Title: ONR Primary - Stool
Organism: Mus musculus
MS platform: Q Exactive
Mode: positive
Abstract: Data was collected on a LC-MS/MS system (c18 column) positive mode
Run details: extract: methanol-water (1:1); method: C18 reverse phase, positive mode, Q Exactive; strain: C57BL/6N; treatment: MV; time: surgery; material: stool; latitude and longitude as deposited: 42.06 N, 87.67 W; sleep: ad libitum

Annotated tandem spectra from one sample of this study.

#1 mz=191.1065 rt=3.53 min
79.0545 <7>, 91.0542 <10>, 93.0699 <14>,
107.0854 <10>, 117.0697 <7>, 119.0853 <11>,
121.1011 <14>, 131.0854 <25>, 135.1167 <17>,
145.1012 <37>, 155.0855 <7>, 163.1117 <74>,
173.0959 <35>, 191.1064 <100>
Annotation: Ion formula C12H15O2+; adduct and structure open.
Peak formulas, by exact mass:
- 191.1064 C12H15O2+ precursor
- 173.0959 C12H13O+ (loss of H2O)
- 163.1117 C11H15O+ (loss of CO)
- 155.0855 C12H11+ (loss of 2 H2O)
- 145.1012 C11H13+ (loss of CH2O2)
- 135.1167 C10H15+ (loss of C2O2)
- 131.0854 C10H11+ (loss of C2H4O2)
- 121.1011 C9H13+ (loss of C3H2O2)
- 119.0853 C9H11+ (loss of C3H4O2)
- 117.0697 C9H9+ (loss of C3H6O2)
- 107.0854 C8H11+ (loss of C4H4O2)
- 93.0699 C7H9+ (loss of C5H6O2)
- 91.0542 C7H7+
- 79.0545 C6H7+

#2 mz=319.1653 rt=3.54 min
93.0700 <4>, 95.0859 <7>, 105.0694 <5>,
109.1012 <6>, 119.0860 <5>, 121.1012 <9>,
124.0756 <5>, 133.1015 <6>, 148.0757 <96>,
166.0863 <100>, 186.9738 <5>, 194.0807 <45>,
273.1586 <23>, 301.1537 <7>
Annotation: Ion C17H23N2O4+, likely [M+H]+ of C17H22N2O4; structure open.
Peak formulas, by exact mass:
- 301.1537 C17H21N2O3+ (loss of H2O)
- 273.1586 C16H21N2O2+ (loss of CH2O2)
- 194.0807 C10H12NO3+
- 166.0863 C9H12NO2+
- 148.0757 C9H10NO+
- 133.1015 C10H13+
- 124.0756 C7H10NO+
- 121.1012 C9H13+
- 119.0860 C9H11+
- 109.1012 C8H13+
- 105.0694 C8H9+
- 95.0859 C7H11+
- 93.0700 C7H9+

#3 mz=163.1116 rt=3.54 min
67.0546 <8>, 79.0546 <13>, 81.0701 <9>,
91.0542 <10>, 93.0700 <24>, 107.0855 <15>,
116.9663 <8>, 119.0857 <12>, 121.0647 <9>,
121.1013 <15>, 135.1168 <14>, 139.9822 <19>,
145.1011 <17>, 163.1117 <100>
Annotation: Ion formula C11H15O+; adduct and structure open.
Peak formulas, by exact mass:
- 163.1117 C11H15O+ precursor
- 145.1011 C11H13+ (loss of H2O)
- 135.1168 C10H15+ (loss of CO)
- 121.1013 C9H13+ (loss of C2H2O)
- 121.0647 C8H9O+ (loss of C3H6)
- 119.0857 C9H11+ (loss of C2H4O)
- 107.0855 C8H11+ (loss of C3H4O)
- 93.0700 C7H9+ (loss of C4H6O)
- 91.0542 C7H7+ (loss of C4H8O)
- 81.0701 C6H9+ (loss of C5H6O)
- 79.0546 C6H7+ (loss of C5H8O)
- 67.0546 C5H7+ (loss of C6H8O)

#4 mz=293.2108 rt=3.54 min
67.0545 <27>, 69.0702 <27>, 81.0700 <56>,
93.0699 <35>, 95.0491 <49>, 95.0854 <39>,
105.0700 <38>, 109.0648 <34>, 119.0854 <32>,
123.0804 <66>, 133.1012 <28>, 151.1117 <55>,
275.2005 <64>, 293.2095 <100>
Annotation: Ion formula C18H29O3+; adduct and structure open. Likely class: Fatty Acyls.
Peak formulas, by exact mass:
- 293.2095 C18H29O3+ precursor
- 275.2005 C18H27O2+ (loss of H2O)
- 151.1117 C10H15O+
- 133.1012 C10H13+
- 123.0804 C8H11O+
- 119.0854 C9H11+
- 109.0648 C7H9O+
- 105.0700 C8H9+
- 95.0854 C7H11+
- 95.0491 C6H7O+
- 93.0699 C7H9+
- 81.0700 C6H9+
- 69.0702 C5H9+
- 67.0545 C5H7+

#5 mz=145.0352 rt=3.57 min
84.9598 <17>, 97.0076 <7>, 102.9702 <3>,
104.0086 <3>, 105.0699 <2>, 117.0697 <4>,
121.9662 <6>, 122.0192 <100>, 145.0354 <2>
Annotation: Unknown.

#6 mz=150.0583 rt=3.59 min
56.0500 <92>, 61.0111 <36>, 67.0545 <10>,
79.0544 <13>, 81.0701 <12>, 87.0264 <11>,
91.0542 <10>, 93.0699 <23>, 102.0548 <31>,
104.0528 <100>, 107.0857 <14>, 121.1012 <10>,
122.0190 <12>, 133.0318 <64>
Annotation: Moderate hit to Methionine, CSCCC(N)C(=O)O; C5H11NO2S as [M+H]+. The formula is firmer than the structure. Compound class: Organic acids and derivatives > Carboxylic acids and derivatives.
Peak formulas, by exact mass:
- 133.0318 C5H9O2S+ (loss of NH3)
- 104.0528 C4H10NS+ (loss of CH2O2)
- 102.0548 C4H8NO2+ (loss of CH4S)
- 87.0264 C4H7S+ (loss of CH5NO2)
- 61.0111 C2H5S+ (loss of C3H7NO2)
- 56.0500 C3H6N+ (loss of C2H6O2S)

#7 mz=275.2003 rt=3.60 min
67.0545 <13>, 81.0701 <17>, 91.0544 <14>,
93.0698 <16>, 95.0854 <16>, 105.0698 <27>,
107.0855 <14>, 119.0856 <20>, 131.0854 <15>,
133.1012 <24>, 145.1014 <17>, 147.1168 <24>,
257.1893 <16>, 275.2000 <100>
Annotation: Level 4: C18H27O2+. Co-elutes with 4, which gives this ion as a fragment: possibly formed in the source.
Peak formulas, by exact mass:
- 275.2000 C18H27O2+ precursor
- 257.1893 C18H25O+ (loss of H2O)
- 147.1168 C11H15+
- 145.1014 C11H13+
- 133.1012 C10H13+
- 131.0854 C10H11+
- 119.0856 C9H11+
- 107.0855 C8H11+
- 105.0698 C8H9+
- 95.0854 C7H11+
- 93.0698 C7H9+
- 91.0544 C7H7+
- 81.0701 C6H9+
- 67.0545 C5H7+

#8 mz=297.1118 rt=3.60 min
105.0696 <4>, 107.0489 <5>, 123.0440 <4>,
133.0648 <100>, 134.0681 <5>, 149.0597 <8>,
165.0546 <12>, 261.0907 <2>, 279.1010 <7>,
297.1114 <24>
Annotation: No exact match. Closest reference: Enterolactone, O=C1OCC(Cc2cccc(O)c2)C1Cc1cccc(O)c1 ([M+H-H2O]+ 281.1172), shifted by +15.9949 (+O). Ion formula C18H17O4+. Probably an extra oxygen (hydroxylated or oxidized form); the site is not known. The scaffold is a hypothesis.
Peak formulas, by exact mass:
- 297.1114 C18H17O4+ precursor
- 279.1010 C18H15O3+ (loss of H2O)
- 261.0907 C18H13O2+ (loss of 2 H2O)
- 165.0546 C9H9O3+
- 149.0597 C9H9O2+
- 133.0648 C9H9O+
- 123.0440 C7H7O2+
- 107.0489 C7H7O+
- 105.0696 C8H9+

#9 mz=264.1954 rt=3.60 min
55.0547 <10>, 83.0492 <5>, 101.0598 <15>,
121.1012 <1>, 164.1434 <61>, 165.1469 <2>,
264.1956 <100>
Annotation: Ion formula C16H26NO2+; adduct and structure open.
Peak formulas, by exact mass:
- 264.1956 C16H26NO2+ precursor
- 164.1434 C11H18N+
- 101.0598 C5H9O2+
- 83.0492 C5H7O+
- 55.0547 C4H7+

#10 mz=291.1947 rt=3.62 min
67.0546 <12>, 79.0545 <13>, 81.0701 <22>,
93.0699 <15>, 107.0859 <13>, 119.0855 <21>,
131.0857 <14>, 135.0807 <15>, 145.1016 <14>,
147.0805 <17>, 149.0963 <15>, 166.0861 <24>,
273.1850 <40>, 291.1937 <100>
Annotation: Ion formula C18H27O3+; adduct and structure open.
Peak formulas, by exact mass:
- 291.1937 C18H27O3+ precursor
- 273.1850 C18H25O2+ (loss of H2O)
- 149.0963 C10H13O+
- 147.0805 C10H11O+
- 145.1016 C11H13+
- 135.0807 C9H11O+
- 131.0857 C10H11+
- 119.0855 C9H11+
- 107.0859 C8H11+
- 93.0699 C7H9+
- 81.0701 C6H9+
- 79.0545 C6H7+
- 67.0546 C5H7+

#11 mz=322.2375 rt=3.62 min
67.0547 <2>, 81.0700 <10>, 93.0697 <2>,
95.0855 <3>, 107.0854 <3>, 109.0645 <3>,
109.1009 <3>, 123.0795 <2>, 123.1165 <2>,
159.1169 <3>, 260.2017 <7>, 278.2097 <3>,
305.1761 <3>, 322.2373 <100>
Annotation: Ion formula C19H32NO3+; adduct and structure open.
Peak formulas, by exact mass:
- 322.2373 C19H32NO3+ precursor
- 260.2017 C17H26NO+ (loss of C2H6O2)
- 159.1169 C12H15+
- 123.1165 C9H15+
- 123.0795 C8H11O+
- 109.1009 C8H13+
- 109.0645 C7H9O+
- 107.0854 C8H11+
- 95.0855 C7H11+
- 93.0697 C7H9+
- 81.0700 C6H9+
- 67.0547 C5H7+

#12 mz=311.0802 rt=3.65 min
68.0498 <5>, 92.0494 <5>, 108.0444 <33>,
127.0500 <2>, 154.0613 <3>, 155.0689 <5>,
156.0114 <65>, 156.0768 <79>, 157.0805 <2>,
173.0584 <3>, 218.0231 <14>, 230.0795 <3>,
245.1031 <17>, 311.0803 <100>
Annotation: Putatively Sulfadimethoxine (C12H14N4O4S, [M+H]+): COc1cc(NS(=O)(=O)c2ccc(N)cc2)nc(OC)n1 Regioisomers cannot be ruled out by MS2. Belongs to Benzene and substituted derivatives.
Peak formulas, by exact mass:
- 311.0803 C12H15N4O4S+ precursor
- 245.1031 C12H13N4O2+ (loss of H2O2S)
- 218.0231 C6H8N3O4S+ (loss of C6H7N)
- 156.0768 C6H10N3O2+
- 156.0114 C6H6NO2S+
- 154.0613 C6H8N3O2+
- 127.0500 C5H7N2O2+
- 108.0444 C6H6NO+
- 92.0494 C6H6N+

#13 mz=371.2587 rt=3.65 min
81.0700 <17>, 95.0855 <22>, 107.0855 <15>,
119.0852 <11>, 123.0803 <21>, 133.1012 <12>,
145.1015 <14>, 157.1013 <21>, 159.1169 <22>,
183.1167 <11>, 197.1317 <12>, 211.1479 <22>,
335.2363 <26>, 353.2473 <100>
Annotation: Not annotated.

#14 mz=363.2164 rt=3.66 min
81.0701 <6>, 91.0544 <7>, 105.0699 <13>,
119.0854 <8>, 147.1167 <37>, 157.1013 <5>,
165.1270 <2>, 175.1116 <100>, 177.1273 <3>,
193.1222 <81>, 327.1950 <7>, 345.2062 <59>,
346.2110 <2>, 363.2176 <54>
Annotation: Ion formula C21H31O5+; adduct and structure open.
Peak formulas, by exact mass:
- 363.2176 C21H31O5+ precursor
- 345.2062 C21H29O4+ (loss of H2O)
- 327.1950 C21H27O3+ (loss of 2 H2O)
- 193.1222 C12H17O2+
- 175.1116 C12H15O+
- 157.1013 C12H13+
- 147.1167 C11H15+
- 119.0854 C9H11+
- 105.0699 C8H9+
- 91.0544 C7H7+
- 81.0701 C6H9+

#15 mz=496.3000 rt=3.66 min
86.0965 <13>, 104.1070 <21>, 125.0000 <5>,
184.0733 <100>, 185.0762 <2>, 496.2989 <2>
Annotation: [M+H]+ of PC 15:0, C23H46NO8P.
Peak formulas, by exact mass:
- 496.2989 C23H47NO8P+ precursor
- 184.0733 C5H15NO4P+
- 125.0000 C2H6O4P+
- 104.1070 C5H14NO+
- 86.0965 C5H12N+

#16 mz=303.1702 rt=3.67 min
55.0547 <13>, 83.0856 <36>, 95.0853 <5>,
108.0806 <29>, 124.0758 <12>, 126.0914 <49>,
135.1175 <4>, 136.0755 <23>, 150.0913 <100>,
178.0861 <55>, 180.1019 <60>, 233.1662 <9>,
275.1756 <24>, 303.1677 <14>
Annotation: Ion formula C17H23N2O3+; adduct and structure open.
Peak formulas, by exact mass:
- 303.1677 C17H23N2O3+ precursor
- 275.1756 C16H23N2O2+ (loss of CO)
- 180.1019 C10H14NO2+
- 178.0861 C10H12NO2+
- 150.0913 C9H12NO+
- 136.0755 C8H10NO+
- 135.1175 C10H15+
- 126.0914 C7H12NO+
- 124.0758 C7H10NO+
- 108.0806 C7H10N+
- 95.0853 C7H11+
- 83.0856 C6H11+
- 55.0547 C4H7+

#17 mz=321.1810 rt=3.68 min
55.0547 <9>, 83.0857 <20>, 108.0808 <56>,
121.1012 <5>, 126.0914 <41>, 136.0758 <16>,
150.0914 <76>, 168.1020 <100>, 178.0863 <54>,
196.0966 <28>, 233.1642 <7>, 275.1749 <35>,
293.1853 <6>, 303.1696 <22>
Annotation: Ion C17H25N2O4+, likely [M+H]+ of C17H24N2O4; structure open.
Peak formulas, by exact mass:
- 303.1696 C17H23N2O3+ (loss of H2O)
- 293.1853 C16H25N2O3+ (loss of CO)
- 275.1749 C16H23N2O2+ (loss of CH2O2)
- 233.1642 C14H21N2O+ (loss of C3H4O3)
- 196.0966 C10H14NO3+
- 178.0863 C10H12NO2+
- 168.1020 C9H14NO2+
- 150.0914 C9H12NO+
- 136.0758 C8H10NO+
- 126.0914 C7H12NO+
- 121.1012 C9H13+
- 108.0808 C7H10N+
- 83.0857 C6H11+
- 55.0547 C4H7+

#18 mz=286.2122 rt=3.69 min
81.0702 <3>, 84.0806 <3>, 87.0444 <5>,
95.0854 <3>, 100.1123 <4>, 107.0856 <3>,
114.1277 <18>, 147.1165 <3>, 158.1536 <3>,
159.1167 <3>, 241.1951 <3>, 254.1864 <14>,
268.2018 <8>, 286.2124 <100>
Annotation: Formula C14H27N3O3 ([M+H]+), rings plus double bonds: 3. No structure assigned.
Peak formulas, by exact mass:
- 286.2124 C14H28N3O3+ precursor
- 268.2018 C14H26N3O2+ (loss of H2O)
- 254.1864 C13H24N3O2+ (loss of CH4O)
- 159.1167 C12H15+
- 158.1536 C9H20NO+
- 147.1165 C11H15+
- 114.1277 C7H16N+
- 107.0856 C8H11+
- 100.1123 C6H14N+
- 95.0854 C7H11+
- 87.0444 C4H7O2+
- 84.0806 C5H10N+
- 81.0702 C6H9+

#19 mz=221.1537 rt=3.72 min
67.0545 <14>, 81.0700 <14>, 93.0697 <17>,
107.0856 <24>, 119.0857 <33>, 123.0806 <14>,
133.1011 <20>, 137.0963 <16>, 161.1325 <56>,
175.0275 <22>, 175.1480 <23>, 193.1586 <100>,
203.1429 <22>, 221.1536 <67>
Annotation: Ion formula C14H21O2+; adduct and structure open.
Candidates, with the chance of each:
- 0.06 1-oxacyclopentadeca-7,10,13-trien-2-one, O=C1CCCCC=CCC=CCC=CCO1 as [M+H]+
- 0.06 1a,1b-dihomo-jasmonic acid, CCC=CCC1C(=O)CCC1CCCC(=O)O as [M+H-H2O]+
- 0.03 C=C1CCC=C(C)CCC2CC(=O)OCC12 as [M+H]+
- 0.85 none of these
Peak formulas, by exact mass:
- 221.1536 C14H21O2+ precursor
- 203.1429 C14H19O+ (loss of H2O)
- 193.1586 C13H21O+ (loss of CO)
- 175.1480 C13H19+ (loss of CH2O2)
- 161.1325 C12H17+ (loss of C2H4O2)
- 137.0963 C9H13O+ (loss of C5H8O)
- 133.1011 C10H13+ (loss of C4H8O2)
- 123.0806 C8H11O+ (loss of C6H10O)
- 119.0857 C9H11+
- 107.0856 C8H11+
- 93.0697 C7H9+
- 81.0700 C6H9+
- 67.0545 C5H7+

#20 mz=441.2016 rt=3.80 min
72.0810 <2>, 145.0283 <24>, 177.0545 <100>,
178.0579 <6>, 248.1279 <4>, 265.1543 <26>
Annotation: C24H28N2O6, seen as [M+H]+. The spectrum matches Diferuloyl putrescine, COc1cc(C=CC(=O)NCCCCNC(=O)C=Cc2ccc(O)c(OC)c2)ccc1O (MSI level 2). (Benzenoids > Phenols).
Peak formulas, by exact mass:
- 265.1543 C14H21N2O3+
- 248.1279 C14H18NO3+
- 177.0545 C10H9O3+ feruloyl acylium
- 145.0283 C9H5O2+

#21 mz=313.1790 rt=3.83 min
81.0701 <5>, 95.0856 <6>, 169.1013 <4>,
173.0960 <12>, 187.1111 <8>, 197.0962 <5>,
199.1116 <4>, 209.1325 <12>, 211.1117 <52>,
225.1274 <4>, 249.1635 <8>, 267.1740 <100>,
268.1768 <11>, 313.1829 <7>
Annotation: Ion formula C20H25O3+; adduct and structure open.
Peak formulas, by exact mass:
- 313.1829 C20H25O3+ precursor
- 267.1740 C19H23O+ (loss of CH2O2)
- 249.1635 C19H21+ (loss of CH2O2 + H2O)
- 225.1274 C16H17O+ (loss of C4H8O2)
- 211.1117 C15H15O+
- 209.1325 C16H17+
- 199.1116 C14H15O+
- 197.0962 C14H13O+
- 187.1111 C13H15O+
- 173.0960 C12H13O+
- 169.1013 C13H13+
- 95.0856 C7H11+
- 81.0701 C6H9+

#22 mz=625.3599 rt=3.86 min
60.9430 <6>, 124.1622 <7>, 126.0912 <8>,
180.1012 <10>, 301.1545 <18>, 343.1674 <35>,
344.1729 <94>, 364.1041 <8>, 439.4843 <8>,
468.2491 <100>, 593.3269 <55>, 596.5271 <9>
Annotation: Ion C34H49N4O7+, likely [M+H]+ of C34H48N4O7; structure open. Likely class: Tetrapyrroles and derivatives.
Peak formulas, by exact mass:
- 468.2491 C26H34N3O5+
- 344.1729 C19H24N2O4+•
- 343.1674 C22H21N3O+•
- 301.1545 C17H21N2O3+
- 180.1012 C10H14NO2+
- 126.0912 C7H12NO+

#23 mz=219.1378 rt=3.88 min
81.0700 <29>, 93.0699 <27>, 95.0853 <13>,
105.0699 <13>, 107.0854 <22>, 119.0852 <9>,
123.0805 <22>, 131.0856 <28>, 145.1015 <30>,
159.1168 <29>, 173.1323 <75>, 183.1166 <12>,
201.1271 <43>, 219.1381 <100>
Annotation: Ion formula C14H19O2+; adduct and structure open.
Peak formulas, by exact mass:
- 219.1381 C14H19O2+ precursor
- 201.1271 C14H17O+ (loss of H2O)
- 183.1166 C14H15+ (loss of 2 H2O)
- 173.1323 C13H17+ (loss of CH2O2)
- 159.1168 C12H15+ (loss of C2H4O2)
- 145.1015 C11H13+ (loss of C3H6O2)
- 131.0856 C10H11+ (loss of C4H8O2)
- 123.0805 C8H11O+ (loss of C6H8O)
- 119.0852 C9H11+
- 107.0854 C8H11+
- 105.0699 C8H9+
- 95.0853 C7H11+
- 93.0699 C7H9+
- 81.0700 C6H9+

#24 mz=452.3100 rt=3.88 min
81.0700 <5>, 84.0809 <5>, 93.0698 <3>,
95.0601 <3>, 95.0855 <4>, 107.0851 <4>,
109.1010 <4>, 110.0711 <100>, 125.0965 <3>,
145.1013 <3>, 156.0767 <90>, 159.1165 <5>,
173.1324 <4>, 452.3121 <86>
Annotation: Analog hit: His-CA | CC(CCC(=O)NC(Cc1c[nH]cn1)C(=O)O)C1CCC2C3C(O)CC4CC(O)CCC4(C)C3CC(O)C12C | [M+H-H2O]+ | delta -76.0313 | -C6H4. That gives C24H42N3O5+. Treat the relationship as a lead only.
Peak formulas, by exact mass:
- 452.3121 C24H42N3O5+ precursor
- 159.1165 C12H15+
- 156.0767 C6H10N3O2+
- 145.1013 C11H13+
- 125.0965 C8H13O+
- 110.0711 C5H8N3+
- 109.1010 C8H13+
- 107.0851 C8H11+
- 95.0855 C7H11+
- 95.0601 C5H7N2+
- 93.0698 C7H9+
- 81.0700 C6H9+

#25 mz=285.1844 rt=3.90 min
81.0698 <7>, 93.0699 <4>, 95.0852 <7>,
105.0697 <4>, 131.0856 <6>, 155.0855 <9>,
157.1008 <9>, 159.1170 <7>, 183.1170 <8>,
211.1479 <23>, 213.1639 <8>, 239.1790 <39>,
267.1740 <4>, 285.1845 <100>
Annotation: Ion formula C19H25O2+; adduct and structure open.
Peak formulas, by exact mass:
- 285.1845 C19H25O2+ precursor
- 267.1740 C19H23O+ (loss of H2O)
- 239.1790 C18H23+ (loss of CH2O2)
- 213.1639 C16H21+ (loss of C3H4O2)
- 211.1479 C16H19+ (loss of C3H6O2)
- 183.1170 C14H15+
- 159.1170 C12H15+
- 157.1008 C12H13+
- 155.0855 C12H11+
- 131.0856 C10H11+
- 105.0697 C8H9+
- 95.0852 C7H11+
- 93.0699 C7H9+
- 81.0698 C6H9+

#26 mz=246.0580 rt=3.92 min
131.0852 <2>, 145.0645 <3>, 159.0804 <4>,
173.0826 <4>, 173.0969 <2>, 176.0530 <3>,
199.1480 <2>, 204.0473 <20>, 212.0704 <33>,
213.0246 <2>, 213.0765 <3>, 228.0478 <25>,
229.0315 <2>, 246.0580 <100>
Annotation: Ion C13H12NO2S+, likely [M+H]+ of C13H11NO2S; structure open.
Peak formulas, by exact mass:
- 246.0580 C13H12NO2S+ precursor
- 229.0315 C13H9O2S+ (loss of NH3)
- 228.0478 C13H10NOS+ (loss of H2O)
- 212.0704 C13H10NO2+ (loss of H2S)
- 204.0473 C11H10NOS+ (loss of C2H2O)
- 176.0530 C10H10NS+ (loss of C3H2O2)
- 173.0826 C11H11NO+•
- 159.0804 C11H11O+ (loss of C2HNOS)
- 145.0645 C10H9O+
- 131.0852 C10H11+

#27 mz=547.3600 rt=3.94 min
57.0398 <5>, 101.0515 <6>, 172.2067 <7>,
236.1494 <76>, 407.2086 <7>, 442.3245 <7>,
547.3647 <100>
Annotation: Unknown.

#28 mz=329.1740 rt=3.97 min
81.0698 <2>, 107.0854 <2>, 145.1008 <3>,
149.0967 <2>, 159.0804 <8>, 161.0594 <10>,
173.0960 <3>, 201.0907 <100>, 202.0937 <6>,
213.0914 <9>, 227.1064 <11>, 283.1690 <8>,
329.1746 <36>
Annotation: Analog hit: 1,4a-dimethyl-9-oxo-7-propan-2-yl-3,4,10,10a-tetrahydro-2H-phenanthrene-1-carboxylic acid | CC(C)c1ccc2c(c1)C(=O)CC1C(C)(C(=O)O)CCCC21C | [M+H]+ | delta +13.9793 | +O -H2. That gives C20H24O4 ([M+H]+). Reads as CH2 oxidized to a carbonyl. The link is tentative.
Peak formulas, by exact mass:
- 329.1746 C20H25O4+ precursor
- 283.1690 C19H23O2+ (loss of CH2O2)
- 227.1064 C15H15O2+
- 213.0914 C14H13O2+
- 201.0907 C13H13O2+
- 173.0960 C12H13O+
- 161.0594 C10H9O2+
- 107.0854 C8H11+

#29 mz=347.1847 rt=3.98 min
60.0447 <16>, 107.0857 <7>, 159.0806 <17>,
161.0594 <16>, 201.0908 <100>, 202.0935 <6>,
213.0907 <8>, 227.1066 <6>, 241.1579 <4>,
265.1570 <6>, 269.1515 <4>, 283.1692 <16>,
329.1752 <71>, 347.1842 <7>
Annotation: Ion formula C20H27O5+; adduct and structure open. Likely class: Prenol lipids.
Peak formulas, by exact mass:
- 347.1842 C20H27O5+ precursor
- 329.1752 C20H25O4+ (loss of H2O)
- 283.1692 C19H23O2+ (loss of CH2O2 + H2O)
- 241.1579 C17H21O+
- 227.1066 C15H15O2+
- 213.0907 C14H13O2+
- 201.0908 C13H13O2+
- 161.0594 C10H9O2+
- 159.0806 C11H11O+
- 107.0857 C8H11+

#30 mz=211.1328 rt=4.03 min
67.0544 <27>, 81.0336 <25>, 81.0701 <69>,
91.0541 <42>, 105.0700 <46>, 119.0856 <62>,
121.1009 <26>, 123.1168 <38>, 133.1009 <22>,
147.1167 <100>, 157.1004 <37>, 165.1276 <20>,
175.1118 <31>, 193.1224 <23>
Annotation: Ion formula C12H19O3+; adduct and structure open.
Peak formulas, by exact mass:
- 193.1224 C12H17O2+ (loss of H2O)
- 175.1118 C12H15O+ (loss of 2 H2O)
- 165.1276 C11H17O+ (loss of CH2O2)
- 157.1004 C12H13+ (loss of 3 H2O)
- 147.1167 C11H15+ (loss of CH2O2 + H2O)
- 133.1009 C10H13+ (loss of C2H6O3)
- 123.1168 C9H15+ (loss of C3H4O3)
- 121.1009 C9H13+ (loss of C3H6O3)
- 119.0856 C9H11+ (loss of C3H8O3)
- 105.0700 C8H9+
- 91.0541 C7H7+
- 81.0701 C6H9+
- 81.0336 C5H5O+
- 67.0544 C5H7+

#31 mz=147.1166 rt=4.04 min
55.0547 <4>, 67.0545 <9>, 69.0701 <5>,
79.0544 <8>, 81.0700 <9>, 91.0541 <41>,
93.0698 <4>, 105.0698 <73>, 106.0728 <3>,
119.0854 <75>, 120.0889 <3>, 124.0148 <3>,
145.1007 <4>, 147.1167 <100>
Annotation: Ion formula C11H15+; adduct and structure open.
Peak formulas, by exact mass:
- 147.1167 C11H15+ precursor
- 119.0854 C9H11+ (loss of C2H4)
- 105.0698 C8H9+ (loss of C3H6)
- 93.0698 C7H9+ (loss of C4H6)
- 91.0541 C7H7+ (loss of C4H8)
- 81.0700 C6H9+ (loss of C5H6)
- 79.0544 C6H7+ (loss of C5H8)
- 69.0701 C5H9+ (loss of C6H6)
- 67.0545 C5H7+ (loss of C6H8)
- 55.0547 C4H7+ (loss of C7H8)

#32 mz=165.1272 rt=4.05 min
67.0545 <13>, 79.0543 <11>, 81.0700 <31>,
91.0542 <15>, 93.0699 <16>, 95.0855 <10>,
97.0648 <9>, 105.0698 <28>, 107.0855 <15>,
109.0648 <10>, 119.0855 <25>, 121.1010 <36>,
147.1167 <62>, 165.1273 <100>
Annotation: Ion formula C11H17O+; adduct and structure open. Likely class: Organooxygen compounds.
Peak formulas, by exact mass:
- 165.1273 C11H17O+ precursor
- 147.1167 C11H15+ (loss of H2O)
- 121.1010 C9H13+ (loss of C2H4O)
- 119.0855 C9H11+ (loss of C2H6O)
- 109.0648 C7H9O+ (loss of C4H8)
- 107.0855 C8H11+ (loss of C3H6O)
- 105.0698 C8H9+ (loss of C3H8O)
- 97.0648 C6H9O+ (loss of C5H8)
- 95.0855 C7H11+ (loss of C4H6O)
- 93.0699 C7H9+ (loss of C4H8O)
- 91.0542 C7H7+ (loss of C4H10O)
- 81.0700 C6H9+ (loss of C5H8O)
- 79.0543 C6H7+ (loss of C5H10O)
- 67.0545 C5H7+ (loss of C6H10O)

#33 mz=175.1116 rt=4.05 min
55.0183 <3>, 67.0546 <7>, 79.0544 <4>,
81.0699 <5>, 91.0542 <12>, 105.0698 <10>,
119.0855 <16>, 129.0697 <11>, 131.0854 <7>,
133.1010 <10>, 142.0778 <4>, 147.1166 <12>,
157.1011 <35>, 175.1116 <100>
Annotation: Ion formula C12H15O+; adduct and structure open. May be an in-source fragment.
Peak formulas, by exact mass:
- 175.1116 C12H15O+ precursor
- 157.1011 C12H13+ (loss of H2O)
- 147.1166 C11H15+ (loss of CO)
- 142.0778 C11H10+•
- 133.1010 C10H13+ (loss of C2H2O)
- 131.0854 C10H11+ (loss of C2H4O)
- 129.0697 C10H9+ (loss of C2H6O)
- 119.0855 C9H11+ (loss of C3H4O)
- 105.0698 C8H9+ (loss of C4H6O)
- 91.0542 C7H7+ (loss of C5H8O)
- 81.0699 C6H9+ (loss of C6H6O)
- 79.0544 C6H7+ (loss of C6H8O)
- 67.0546 C5H7+
- 55.0183 C3H3O+
